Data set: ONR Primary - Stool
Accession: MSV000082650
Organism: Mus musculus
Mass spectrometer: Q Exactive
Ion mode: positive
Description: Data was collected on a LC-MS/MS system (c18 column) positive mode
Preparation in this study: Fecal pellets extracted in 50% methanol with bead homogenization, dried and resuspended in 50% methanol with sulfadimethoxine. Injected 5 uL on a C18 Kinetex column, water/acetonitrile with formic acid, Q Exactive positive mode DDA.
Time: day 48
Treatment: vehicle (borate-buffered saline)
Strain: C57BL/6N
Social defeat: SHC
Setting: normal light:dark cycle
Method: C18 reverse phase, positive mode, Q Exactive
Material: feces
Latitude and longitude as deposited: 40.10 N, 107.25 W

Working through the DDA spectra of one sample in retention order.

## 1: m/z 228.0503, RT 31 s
{"data": {"68.0497": [0.057, "C4H6N+"], "70.0654": 0.128, "72.0810": 0.035, "74.0237": [0.116, "C2H4NO2+"], "82.0653": 0.039, "83.0491": 0.038, "84.0444": [0.372, "C4H6NO+"], "84.0808": 0.071, "86.0962": 0.070, "96.0443": [0.124, "C5H6NO+"], "110.0236": 0.033, "110.0599": [0.115, "C6H8NO+"], "111.0439": [0.149, "C6H7O2+"], "114.0550": [0.041, "C5H8NO2+"], "116.0708": 0.064, "124.0392": [0.057, "C6H6NO2+"], "126.0546": [0.057, "C6H8NO2+"], "128.0705": 0.034, "132.0765": 0.071, "136.0392": 0.031, "138.0548": [0.280, "C7H8NO2+ (C2H2O4 lost)"], "139.0389": [1.000, "C7H7O3+ (C2H3NO3 lost)"], "142.0500": [0.068, "C6H8NO3+ (C3H2O3 lost)"], "154.0494": [0.480, "C7H8NO3+ (C2H2O3 lost)"], "156.0655": [0.061, "C7H10NO3+ (C2O3 lost)"], "168.0287": [0.189, "C7H6NO4+ (C2H4O2 lost)"], "174.9092": 0.031, "182.0447": [0.422, "C8H8NO4+ (CH2O2 lost)"], "183.0761": 0.041, "183.1124": 0.035, "186.0393": [0.189, "C7H8NO5+ (C2H2O lost)"], "192.1126": 0.039, "200.0555": [0.175, "C8H10NO5+ (CO lost)"], "210.0406": 0.034, "210.1489": 0.032, "228.0505": [0.754, "C9H10NO6+ precursor"]}}
What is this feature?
The ion is C9H10NO6+. Class: Carboxylic acids and derivatives.

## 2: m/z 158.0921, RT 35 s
{"data": {"57.0451": [0.170, "C2H5N2+"], "70.0654": [0.130, "C4H8N+ (C2H4N2O2 lost)"], "84.0444": [0.647, "C4H6NO+ (C2H6N2O lost)"], "86.0964": [0.090, "C5H12N+ (CN2O2 lost)"], "87.0441": [1.000, "C4H7O2+ (C2H5N3 lost)"], "97.0075": 0.038, "98.0598": [0.059, "C5H8NO+ (CH4N2O lost)"], "102.0549": [0.629, "C4H8NO2+ (C2H4N2 lost)"], "106.9919": 0.034, "112.0755": 0.409, "112.1120": 0.064, "116.0703": 0.033, "125.0023": 0.094, "129.0654": [0.071, "C5H9N2O2+ (CH3N lost)"], "158.0934": [0.254, "C6H12N3O2+ precursor"]}}
Annotation?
The ion is C6H12N3O2+.

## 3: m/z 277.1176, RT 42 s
{"data": {"74.9115": 0.052, "76.9163": 0.055, "118.0857": [0.082, "C5H12NO2+"], "185.1073": [0.339, "C12H13N2+ (C2H4O4 lost)"], "192.1609": 0.064, "230.2757": 0.061, "231.1128": [0.767, "C13H15N2O2+ (CH2O2 lost)"], "277.1176": [1.000, "C14H17N2O4+ precursor"]}}
What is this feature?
Ion C14H17N2O4+, likely [M+H]+ of C14H16N2O4; structure open.

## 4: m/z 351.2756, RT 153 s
{"data": {"58.0656": [0.042, "C3H8N+"], "70.0653": 0.046, "72.0807": [0.045, "C4H10N+"], "84.0808": [0.207, "C5H10N+"], "108.9895": 0.031, "112.1119": [0.867, "C7H14N+"], "129.1387": [0.522, "C7H17N2+"], "203.2229": 0.043, "206.1175": [0.432, "C12H16NO2+"], "220.8327": 0.035, "277.1914": [0.211, "C16H25N2O2+ (C3H10N2 lost)"], "278.0775": 0.038, "305.1947": 0.038, "351.2750": [1.000, "C19H35N4O2+ precursor"]}}
What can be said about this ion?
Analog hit: FA 8:2;O amide of spermine | [M+H-H2O]+ | delta +27.9949 | +CO. 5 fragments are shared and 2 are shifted. That gives C19H35N4O2+. Treat the relationship as a lead only.

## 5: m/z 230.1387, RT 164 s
{"data": {"70.0656": [0.087, "C4H8N+"], "79.8718": 0.041, "81.0700": [0.267, "C6H9+"], "86.0965": [0.045, "C5H12N+"], "99.0805": [1.000, "C6H11O+"], "102.8723": 0.047, "109.1012": [0.288, "C8H13+"], "148.0856": 0.053, "212.1276": [0.096, "C11H18NO3+ (H2O lost)"], "230.1388": [0.368, "C11H20NO4+ precursor"]}}
Annotation?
The ion is C11H20NO4+.

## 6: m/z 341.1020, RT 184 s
{"data": {"109.0586": 0.033, "182.0487": 0.049, "203.8348": 0.031, "205.0648": [0.048, "C15H9O+"], "208.0291": 0.040, "219.0801": 0.039, "233.1906": 0.031, "234.0681": 0.043, "237.0912": [0.374, "C16H13O2+"], "247.0738": 0.031, "250.0623": [0.112, "C16H10O3+•"], "263.0707": [0.064, "C17H11O3+ (C2H6O3 lost)"], "265.0857": [1.000, "C17H13O3+ (C2H4O3 lost)"], "266.0915": 0.059, "282.0890": 0.052, "291.0652": [0.182, "C18H11O4+ (CH6O2 lost)"], "297.1120": [0.259, "C18H17O4+ (CO2 lost)"], "323.0916": [0.323, "C19H15O5+ (H2O lost)"]}}
Which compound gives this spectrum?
Ion C19H17O6+, likely [M+H]+ of C19H16O6; structure open.

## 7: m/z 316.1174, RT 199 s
{"data": {"134.0604": [0.070, "C8H8NO+"], "138.0548": [0.591, "C7H8NO2+"], "149.0605": [0.070, "C9H9O2+"], "152.0705": [0.105, "C8H10NO2+"], "178.0860": [0.079, "C10H12NO2+"], "180.0648": [0.083, "C9H10NO3+"], "204.9974": 0.057, "205.9916": 0.095, "246.0498": 0.068, "274.1075": [1.000, "C15H16NO4+ (C2H2O lost)"], "316.1169": [0.095, "C17H18NO5+ precursor"]}}
What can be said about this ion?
Ion C17H18NO5+, likely [M+H]+ of C17H17NO5; structure open.

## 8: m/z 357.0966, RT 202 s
{"data": {"100.0633": 0.062, "114.0088": 0.061, "181.0496": [0.140, "C9H9O4+"], "201.0973": 0.065, "239.7397": 0.077, "297.0753": [0.722, "C17H13O5+ (C2H4O2 lost)"], "314.0777": [0.090, "C17H14O6+•"], "321.0747": [0.097, "C19H13O5+ (2 H2O lost)"], "357.0966": [1.000, "C19H17O7+ precursor"]}}
Best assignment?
The ion is C19H17O7+.

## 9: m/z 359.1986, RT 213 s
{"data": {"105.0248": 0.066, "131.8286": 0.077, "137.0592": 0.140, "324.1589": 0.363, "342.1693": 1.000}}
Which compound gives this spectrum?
No confident match or formula.

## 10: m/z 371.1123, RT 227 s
{"data": {"52.0445": 0.018, "72.0472": 0.016, "120.0729": 0.017, "137.1520": 0.017, "149.0591": [0.022, "C9H9O2+"], "181.0496": [0.094, "C9H9O4+"], "203.0696": [0.109, "C12H11O3+"], "223.0608": [0.035, "C11H11O5+"], "310.0829": 0.020, "311.0913": [0.436, "C18H15O5+ (C2H4O2 lost)"], "312.0963": 0.027, "328.0946": [0.094, "C18H16O6+•"], "335.0921": [0.024, "C20H15O5+ (2 H2O lost)"], "353.2459": 0.106, "371.1128": [1.000, "C20H19O7+ precursor"]}}
Which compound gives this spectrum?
The ion is C20H19O7+.

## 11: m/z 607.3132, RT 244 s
{"data": {"124.0757": [0.116, "C7H10NO+"], "180.1019": [1.000, "C10H14NO2+"], "303.1702": [0.375, "C17H23N2O3+"]}}
What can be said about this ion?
The ion is C33H43N4O7+. Class: Tetrapyrroles and derivatives.

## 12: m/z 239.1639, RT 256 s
{"data": {"81.0701": [0.092, "C6H9+"], "95.0853": [0.092, "C7H11+"], "95.9615": 0.063, "99.0799": [0.194, "C6H11O+"], "107.0851": [0.073, "C8H11+"], "109.1013": [1.000, "C8H13+"], "113.0783": 0.062, "123.0798": [0.068, "C8H11O+"], "139.0755": [0.094, "C8H11O2+"], "155.0857": [0.096, "C12H11+ (C2H12O3 lost)"], "169.1008": [0.118, "C13H13+ (CH10O3 lost)"], "171.1175": [0.087, "C13H15+ (CH8O3 lost)"], "183.1172": 0.243, "197.1343": 0.082, "221.1530": [0.108, "C14H21O2+ (H2O lost)"]}}
Which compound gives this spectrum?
The ion is C14H23O3+.

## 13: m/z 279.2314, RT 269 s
{"data": {"50.9805": 0.056, "67.0546": [0.863, "C5H7+"], "69.0702": [0.110, "C5H9+"], "79.0433": 0.065, "81.0701": [1.000, "C6H9+"], "83.0857": 0.078, "85.1013": 0.106, "93.0700": [0.169, "C7H9+"], "95.0854": [0.868, "C7H11+"], "97.0649": 0.076, "107.0857": 0.124, "109.1012": [0.402, "C8H13+"], "121.1010": [0.099, "C9H13+"], "123.1169": [0.367, "C9H15+"], "133.1014": 0.154, "135.1168": 0.075, "137.1325": [0.137, "C10H17+"], "138.0876": 0.078, "164.0007": 0.078, "173.1318": 0.099, "261.2203": 0.109, "279.2344": [0.633, "C18H31O2+ precursor"]}}
What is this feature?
[M+H]+ of FA 18:3, C18H30O2; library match, given at the level the spectrum supports. Class: fatty acid.

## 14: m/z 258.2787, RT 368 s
{"data": {"58.0655": [0.435, "C3H8N+"], "62.0606": [0.069, "C2H8NO+"], "89.8864": 0.044, "137.0838": 0.053, "246.0270": 0.052, "258.2784": [1.000, "C16H36NO+ precursor"]}}
What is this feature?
The ion is C16H36NO+.

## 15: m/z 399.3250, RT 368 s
{"data": {"67.0544": [0.084, "C5H7+"], "69.0702": [0.124, "C5H9+"], "81.0701": [0.651, "C6H9+"], "93.0698": [0.149, "C7H9+"], "95.0858": [0.580, "C7H11+"], "105.0699": [0.108, "C8H9+"], "107.0855": [0.485, "C8H11+"], "109.1012": [0.365, "C8H13+"], "119.0854": [0.150, "C9H11+"], "121.1012": [0.356, "C9H13+"], "123.1166": [0.255, "C9H15+"], "133.1009": [0.256, "C10H13+"], "135.1173": [0.482, "C10H15+"], "137.1322": [0.113, "C10H17+"], "145.1015": [0.099, "C11H13+"], "147.1174": [0.203, "C11H15+"], "149.1326": [0.457, "C11H17+"], "159.1177": [0.129, "C12H15+"], "161.1324": [0.814, "C12H17+"], "163.1475": [0.551, "C12H19+"], "173.1319": [0.133, "C13H17+"], "175.1476": [0.235, "C13H19+"], "177.1643": [0.096, "C13H21+"], "187.1483": [0.108, "C14H19+"], "189.1638": [0.145, "C14H21+"], "191.1797": [0.081, "C14H23+"], "203.1797": [0.124, "C15H23+"], "205.1582": [0.074, "C14H21O+"], "215.1807": 0.076, "217.1953": [0.078, "C16H25+"], "229.1960": [0.089, "C17H25+"], "289.2174": 0.103, "308.6624": 0.072, "363.3065": 0.229, "381.3144": [0.440, "C27H41O+ (H2O lost)"], "399.3271": [1.000, "C27H43O2+ precursor"]}}
Identity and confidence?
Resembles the [M+H-H2O]+ spectrum of 24(S)-hydroxycholesterol (CC(C)C(O)CCC(C)C1CCC2C3CC=C4CC(O)CCC4(C)C3CCC12C, m/z 385.3465); the precursor differs by +O -H2. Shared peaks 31, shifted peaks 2. Ion formula C27H43O2+. Reads as CH2 oxidized to a carbonyl. The formula is firmer than the structure.

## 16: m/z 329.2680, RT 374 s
{"data": {"55.0548": [0.062, "C4H7+"], "60.9097": 0.055, "67.0546": [0.327, "C5H7+"], "69.0701": [0.119, "C5H9+"], "73.0194": 0.056, "79.0543": [0.103, "C6H7+"], "81.0699": [0.705, "C6H9+"], "83.0856": [0.090, "C6H11+"], "85.0648": [0.108, "C5H9O+"], "93.0698": [0.256, "C7H9+"], "95.0855": [0.880, "C7H11+"], "97.0644": [0.085, "C6H9O+"], "97.1012": [0.094, "C7H13+"], "109.1011": [0.633, "C8H13+"], "121.1011": [0.278, "C9H13+"], "123.1170": [0.260, "C9H15+"], "133.1012": [0.116, "C10H13+"], "135.1172": [0.117, "C10H15+"], "137.1324": [0.127, "C10H17+"], "147.1165": [0.126, "C11H15+"], "159.1173": [0.091, "C12H15+"], "161.1325": [0.159, "C12H17+"], "173.1330": [0.074, "C13H17+"], "179.1422": [0.076, "C12H19O+"], "187.1493": 0.093, "205.1586": 0.065, "243.2105": [0.158, "C18H27+ (CH10O4 lost)"], "261.2211": [0.375, "C18H29O+ (CH8O3 lost)"], "279.2317": [1.000, "C18H31O2+ (CH6O2 lost)"], "297.2431": [0.108, "C18H33O3+ (CH4O lost)"]}}
Annotation?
Ion C19H37O4+, likely [M+H]+ of C19H36O4; structure open.

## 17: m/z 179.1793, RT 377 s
{"data": {"56.9652": 0.207, "67.0546": [0.162, "C5H7+"], "69.0701": [0.046, "C5H9+"], "72.9373": 0.033, "81.0700": [0.552, "C6H9+ (C7H14 lost)"], "90.9476": 0.053, "95.0854": [1.000, "C7H11+ (C6H12 lost)"], "97.9913": 0.066, "109.1012": [0.824, "C8H13+ (C5H10 lost)"], "113.9637": 0.077, "116.0019": 0.135, "123.1167": [0.498, "C9H15+ (C4H8 lost)"], "131.9742": 0.037, "133.1002": 0.048, "134.0123": 0.222, "137.1326": [0.143, "C10H17+ (C3H6 lost)"], "138.9585": 0.156, "155.9747": 0.180, "156.9694": 0.395, "179.1792": [0.282, "C13H23+ precursor"]}}
Annotation?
The ion is C13H23+.

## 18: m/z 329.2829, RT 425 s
{"data": {"67.0545": [0.114, "C5H7+"], "69.0702": [0.060, "C5H9+"], "81.0699": [0.392, "C6H9+"], "93.0698": [0.260, "C7H9+"], "95.0854": [0.635, "C7H11+"], "105.0700": [0.111, "C8H9+"], "107.0855": [0.281, "C8H11+"], "109.1010": [1.000, "C8H13+"], "111.0802": [0.065, "C7H11O+"], "119.0855": [0.059, "C9H11+"], "121.1012": [0.628, "C9H13+"], "123.1168": [0.381, "C9H15+"], "133.1011": [0.071, "C10H13+"], "135.1169": [0.213, "C10H15+"], "139.1112": [0.075, "C9H15O+"], "147.1170": [0.108, "C11H15+"], "149.1320": [0.278, "C11H17+"], "155.0475": 0.052, "161.1324": [0.242, "C12H17+"], "163.1484": [0.268, "C12H19+"], "173.1323": [0.114, "C13H17+"], "175.1480": [0.100, "C13H19+"], "177.1640": [0.123, "C13H21+"], "187.1475": [0.069, "C14H19+"], "189.1634": [0.104, "C14H21+"], "201.1636": [0.074, "C15H21+"], "203.1797": [0.115, "C15H23+"], "207.1726": 0.056, "215.1807": 0.090, "217.1950": [0.050, "C16H25+"], "219.1742": [0.094, "C15H23O+"], "271.2417": [0.130, "C20H31+ (C3H6O lost)"], "311.2719": [0.129, "C23H35+ (H2O lost)"], "319.3933": 0.054, "329.2832": [0.606, "C23H37O+ precursor"]}}
What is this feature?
The ion is C23H37O+.
